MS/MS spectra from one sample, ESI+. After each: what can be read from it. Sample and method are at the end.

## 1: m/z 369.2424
369.242, 100 precursor;
351.233, 11 C24H31O2+ loss of H2O;
324.120, 7;
297.183, 6;
283.800, 5;
175.112, 13 C12H15O+;
173.096, 14 C12H13O+;
133.101, 6 C10H13+;
81.070, 8 C6H9+;
74.072, 7
Call: Composition C24H33O3+; not identified further. Likely class: Steroids and steroid derivatives. Confidence 0.99. Elutes at 288 s.

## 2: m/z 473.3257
473.328, 15 precursor;
455.316, 40 C29H43O4+ loss of H2O;
437.305, 16 C29H41O3+ loss of 2 H2O;
397.274, 40;
231.174, 11;
219.174, 10 C15H23O+;
217.159, 21 C15H21O+;
213.164, 18 C16H21+;
201.163, 19 C15H21+;
199.148, 35 C15H19+;
191.143, 15 C13H19O+;
189.164, 10 C14H21+;
187.148, 20 C14H19+;
185.132, 17;
175.148, 21 C13H19+;
173.132, 39 C13H17+;
171.116, 15 C13H15+;
163.148, 10 C12H19+;
161.132, 47 C12H17+;
159.117, 67 C12H15+;
157.101, 22 C12H13+;
149.132, 11 C11H17+;
147.117, 18 C11H15+;
145.101, 17 C11H13+;
135.116, 15 C10H15+;
133.101, 35 C10H13+;
131.085, 15 C10H11+;
121.101, 21 C9H13+;
119.085, 29 C9H11+;
109.101, 10 C8H13+;
107.086, 20 C8H11+;
105.070, 14 C8H9+;
97.065, 100 C6H9O+;
95.086, 20 C7H11+;
93.070, 11 C7H9+;
81.070, 13 C6H9+
Call: Level 3: related to the [M+H-H2O]+ ion of Asiatic Acid, CC1CCC2(C(=O)O)CCC3(C)C(=CCC4C5(C)CC(O)C(O)C(C)(CO)C5CCC43C)C2C1C, with +O -CH2 (+1.9793 Da). Ion formula C29H45O5+. Treat the relationship as a lead only. Elutes at 289 s.

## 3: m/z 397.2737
397.271, 46 precursor;
265.309, 4;
173.133, 26 C13H17+;
161.133, 19 C12H17+;
159.117, 100 C12H15+;
147.117, 6 C11H15+;
133.101, 6 C10H13+;
131.086, 8 C10H11+;
119.086, 6 C9H11+;
81.070, 7 C6H9+
Call: Ion formula probably C26H37O3+. Confidence 0.53. Elutes at 289 s.

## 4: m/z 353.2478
353.249, 100 precursor;
335.236, 33 C24H31O+ loss of H2O;
317.228, 8;
294.243, 7;
252.187, 3;
239.181, 7;
233.082, 6;
223.150, 3;
213.165, 3;
211.149, 11 C16H19+;
209.133, 3 C16H17+;
199.149, 6;
197.132, 11 C15H17+;
185.133, 8 C14H17+;
183.117, 3 C14H15+;
173.133, 8 C13H17+;
171.118, 9 C13H15+;
169.102, 3 C13H13+;
161.133, 3 C12H17+;
159.117, 16 C12H15+;
157.102, 18 C12H13+;
147.117, 3 C11H15+;
145.102, 10 C11H13+;
143.086, 7 C11H11+;
137.096, 3 C9H13O+;
135.117, 3 C10H15+;
133.102, 3 C10H13+;
131.086, 7 C10H11+;
123.081, 6 C8H11O+;
121.102, 3 C9H13+;
119.086, 7 C9H11+;
109.101, 4 C8H13+;
107.086, 7 C8H11+;
105.070, 6 C8H9+;
95.086, 9 C7H11+;
81.070, 9 C6H9+
Call: Composition C24H33O2+; not identified further. Likely class: Steroids and steroid derivatives. Possibly formed in the source. Confidence 0.99. Elutes at 293 s.

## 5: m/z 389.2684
389.270, 100 precursor;
371.259, 29 C24H35O3+ loss of H2O;
354.255, 9 C24H34O2+•;
353.247, 51 C24H33O2+ loss of 2 H2O;
335.236, 16 C24H31O+ loss of 3 H2O;
288.682, 7;
193.122, 24 C12H17O2+;
175.111, 8;
173.133, 12 C13H17+;
159.117, 12 C12H15+;
157.101, 11 C12H13+;
147.117, 34 C11H15+;
145.101, 13 C11H13+;
135.117, 13 C10H15+;
133.101, 11 C10H13+;
131.086, 8 C10H11+;
121.101, 16 C9H13+;
119.085, 11 C9H11+;
107.086, 11 C8H11+;
105.070, 13 C8H9+;
95.085, 25 C7H11+;
91.055, 6 C7H7+;
89.989, 7;
81.070, 11 C6H9+;
75.872, 7;
62.884, 5
Call: Composition C24H37O4+; not identified further. Likely class: Steroids and steroid derivatives. Confidence 1.00. Elutes at 297 s.
Possible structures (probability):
  CC(CCC(=O)O)C1CCC2C3C(=O)C(O)C4CC(O)CCC4(C)C3CCC12C as [M+H-H2O]+, p=0.30
  9(11),(5beta)-Cholenic acid-3alpha-ol-12-one, CC(CCC(=O)O)C1CCC2C3CCC4CC(O)CCC4(C)C3=CC(=O)C12C as [M+H]+, p=0.07
  3beta-Hydroxy-11-oxo-5beta-chol-8-en-24-oic Acid, CC(CCC(=O)O)C1CCC2C3=C(C(=O)CC21C)C1(C)CCC(O)CC1CC3 as [M+H]+, p=0.05
  3,6-Diketocholanic acid, CC(CCC(=O)O)C1CCC2C3CC(=O)C4CC(=O)CCC4(C)C3CCC12C as [M+H]+, p=0.04
  none of these, p=0.54

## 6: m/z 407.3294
407.329, 100 precursor;
358.927, 7;
201.164, 11 C15H21+;
199.149, 10;
189.165, 8 C14H21+;
187.149, 13 C14H19+;
185.131, 9;
175.148, 8 C13H19+;
173.132, 8 C13H17+;
165.055, 8;
161.133, 14 C12H17+;
159.117, 9 C12H15+;
149.132, 7 C11H17+;
147.116, 11 C11H15+;
145.101, 12 C11H13+;
135.116, 10 C10H15+;
133.101, 8 C10H13+;
131.086, 7 C10H11+;
123.117, 8 C9H15+;
123.044, 30;
121.101, 7 C9H13+;
119.086, 15 C9H11+;
107.085, 11 C8H11+;
107.049, 53 C7H7O+;
105.070, 10 C8H9+;
96.885, 6;
95.086, 31 C7H11+;
89.014, 6;
74.922, 6;
69.889, 5
Call: Composition C29H43O+; not identified further. Confidence 0.95. Elutes at 298 s.

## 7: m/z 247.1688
247.169, 100 precursor;
245.207, 3;
231.141, 3;
229.158, 18 C16H21O+ loss of H2O;
211.148, 31 C16H19+ loss of 2 H2O;
201.164, 11 C15H21+ loss of CH2O2;
196.125, 3;
191.105, 4;
188.152, 3;
187.148, 45 C14H19+ loss of C2H4O2;
185.132, 10 C14H17+ loss of C2H6O2;
183.117, 3 C14H15+ loss of C2H8O2;
173.132, 4 C13H17+ loss of C3H6O2;
173.096, 4 C12H13O+ loss of C4H10O;
169.102, 12 C13H13+ loss of C3H10O2;
159.117, 12 C12H15+ loss of C4H8O2;
155.085, 3;
153.091, 3 C9H13O2+ loss of C7H10;
147.117, 48 C11H15+;
146.108, 3;
145.101, 20 C11H13+;
135.080, 3 C9H11O+;
133.101, 20 C10H13+;
131.086, 11 C10H11+;
121.101, 8 C9H13+;
119.086, 34 C9H11+;
107.086, 13 C8H11+;
105.070, 41 C8H9+;
101.060, 12 C5H9O2+;
99.044, 4 C5H7O2+;
95.086, 18 C7H11+;
93.070, 10 C7H9+;
91.054, 3 C7H7+;
83.049, 5 C5H7O+;
81.070, 20 C6H9+;
55.055, 11 C4H7+
Call: Composition C16H23O2+; not identified further. Confidence 1.00. Elutes at 305 s.

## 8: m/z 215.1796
215.180, 100 precursor;
187.148, 3 C14H19+ loss of C2H4;
173.133, 8 C13H17+ loss of C3H6;
159.116, 20 C12H15+ loss of C4H8;
157.026, 7;
151.937, 15;
149.940, 2;
147.117, 3 C11H15+ loss of C5H8;
145.101, 12 C11H13+ loss of C5H10;
135.116, 3 C10H15+ loss of C6H8;
133.927, 7;
133.101, 14 C10H13+ loss of C6H10;
131.085, 2 C10H11+ loss of C6H12;
121.102, 11 C9H13+ loss of C7H10;
119.086, 16 C9H11+ loss of C7H12;
109.101, 3 C8H13+;
107.085, 10 C8H11+;
105.070, 11 C8H9+;
95.086, 4 C7H11+;
93.070, 8 C7H9+;
91.054, 2 C7H7+;
84.960, 3;
83.085, 2 C6H11+;
81.070, 7 C6H9+;
74.097, 2;
67.055, 2 C5H7+;
50.044, 1
Call: Composition C16H23+; not identified further. Confidence 1.00. Elutes at 305 s.

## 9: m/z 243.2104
243.211, 100 precursor;
225.164, 2;
215.179, 2 C16H23+ loss of C2H4;
201.164, 5 C15H21+ loss of C3H6;
187.148, 14 C14H19+ loss of C4H8;
183.117, 1;
175.148, 2 C13H19+ loss of C5H8;
173.132, 8 C13H17+ loss of C5H10;
169.101, 2;
163.148, 2 C12H19+ loss of C6H8;
161.133, 11 C12H17+ loss of C6H10;
159.117, 5 C12H15+ loss of C6H12;
149.132, 11 C11H17+ loss of C7H10;
148.120, 1;
147.117, 18 C11H15+ loss of C7H12;
145.101, 4 C11H13+ loss of C7H14;
135.117, 15 C10H15+;
133.101, 11 C10H13+;
131.086, 3 C10H11+;
123.117, 2 C9H15+;
121.101, 9 C9H13+;
119.085, 5 C9H11+;
109.101, 10 C8H13+;
107.086, 8 C8H11+;
105.070, 6 C8H9+;
95.086, 15 C7H11+;
93.070, 7 C7H9+;
91.054, 3 C7H7+;
83.086, 1 C6H11+;
81.070, 12 C6H9+;
79.054, 2 C6H7+;
69.070, 2 C5H9+;
67.054, 3 C5H7+
Call: Composition C18H27+; not identified further. Confidence 1.00. Elutes at 308 s.

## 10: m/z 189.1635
189.164, 100 precursor;
171.116, 2;
161.132, 8 C12H17+ loss of C2H4;
149.023, 1;
147.117, 14 C11H15+ loss of C3H6;
145.101, 3 C11H13+ loss of C3H8;
134.105, 2;
133.101, 23 C10H13+ loss of C4H8;
121.101, 6 C9H13+ loss of C5H8;
119.085, 10 C9H11+ loss of C5H10;
109.101, 8 C8H13+ loss of C6H8;
108.089, 2;
107.085, 23 C8H11+ loss of C6H10;
105.070, 8 C8H9+ loss of C6H12;
96.089, 2;
95.085, 26 C7H11+ loss of C7H10;
93.070, 13 C7H9+ loss of C7H12;
91.054, 4 C7H7+ loss of C7H14;
81.070, 16 C6H9+;
79.054, 4 C6H7+;
69.070, 1 C5H9+;
67.055, 4 C5H7+;
55.055, 2 C4H7+
Call: Composition C14H21+; not identified further. Confidence 1.00. Elutes at 308 s.

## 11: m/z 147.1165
147.117, 100 precursor;
145.101, 3;
123.964, 18;
119.086, 49 C9H11+ loss of C2H4;
106.073, 5;
105.070, 69 C8H9+ loss of C3H6;
93.070, 4 C7H9+ loss of C4H6;
91.054, 25 C7H7+ loss of C4H8;
81.070, 4 C6H9+ loss of C5H6;
79.054, 5 C6H7+ loss of C5H8;
69.070, 3 C5H9+ loss of C6H6;
67.055, 4 C5H7+ loss of C6H8;
64.928, 5;
55.055, 3 C4H7+ loss of C7H8
Call: Composition C11H15+; not identified further. Confidence 1.00. Possibly an in-source product of scan 7. Elutes at 308 s.

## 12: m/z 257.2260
257.226, 100 precursor;
239.179, 10;
215.180, 2 C16H23+ loss of C3H6;
213.163, 2 C16H21+ loss of C3H8;
201.164, 7 C15H21+ loss of C4H8;
187.148, 5 C14H19+ loss of C5H10;
183.117, 2;
176.151, 1;
175.148, 24 C13H19+ loss of C6H10;
163.148, 4 C12H19+ loss of C7H10;
161.133, 29 C12H17+ loss of C7H12;
159.117, 2 C12H15+ loss of C7H14;
157.101, 1 C12H13+;
149.132, 14 C11H17+;
147.117, 24 C11H15+;
145.101, 5 C11H13+;
140.068, 6;
135.117, 17 C10H15+;
133.101, 8 C10H13+;
123.117, 2 C9H15+;
121.101, 15 C9H13+;
119.085, 5 C9H11+;
109.101, 16 C8H13+;
107.085, 7 C8H11+;
105.070, 5 C8H9+;
95.086, 21 C7H11+;
93.070, 5 C7H9+;
83.086, 2 C6H11+;
81.070, 10 C6H9+;
79.054, 1 C6H7+;
69.070, 2 C5H9+;
67.055, 5 C5H7+
Call: Composition C19H29+; not identified further. Likely class: Steroids and steroid derivatives. Confidence 1.00. Elutes at 308 s.
Possible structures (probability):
  Androstane-3,17-diol, CC12CCC3C(CCC4CC(O)CCC43C)C1CCC2O as [M+H-2H2O]+, p=0.14
  CC12CCCC1C1CC=C3CC(O)CCC3(C)C1CC2 as [M+H-H2O]+, p=0.09
  CC12CCCC=C1CCC1C2CCC2(C)C(O)CCC12 as [M+H-H2O]+, p=0.09
  none of these, p=0.68

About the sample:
Sample origin: Rattus
Acquired on: Q Exactive
Preparation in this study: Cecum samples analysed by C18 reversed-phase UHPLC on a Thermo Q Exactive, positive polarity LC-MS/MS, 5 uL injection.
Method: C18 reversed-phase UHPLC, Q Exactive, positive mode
Material: cecum
Project: SEED - Rat Cecum
Accession: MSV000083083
